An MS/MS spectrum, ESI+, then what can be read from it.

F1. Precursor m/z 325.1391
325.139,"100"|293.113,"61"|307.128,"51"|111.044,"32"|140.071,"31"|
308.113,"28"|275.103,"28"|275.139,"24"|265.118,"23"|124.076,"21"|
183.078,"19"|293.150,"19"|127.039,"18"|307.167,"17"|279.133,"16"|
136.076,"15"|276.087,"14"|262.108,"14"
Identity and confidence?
The ion is C15H21N2O6+. (p = 0.99). RT 203 s.
Assigned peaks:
111.044: C6H7O2+
124.076: C7H10NO+
127.039: C6H7O3+
136.076: C8H10NO+
140.071: C7H10NO2+
183.078: C8H11N2O3+
262.108: C14H16NO4+
265.118: C13H17N2O4+
275.103: C14H15N2O4+
276.087: C14H14NO5+
293.113: C14H17N2O5+
308.113: C15H18NO6+
325.139: C15H21N2O6+ (precursor)

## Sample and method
Source given for the study: environmental samples
Instrument: Q Exactive
Material: seawater dissolved organic matter
Setting: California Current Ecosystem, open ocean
Extract: solid-phase extraction, PPL cartridge
Project: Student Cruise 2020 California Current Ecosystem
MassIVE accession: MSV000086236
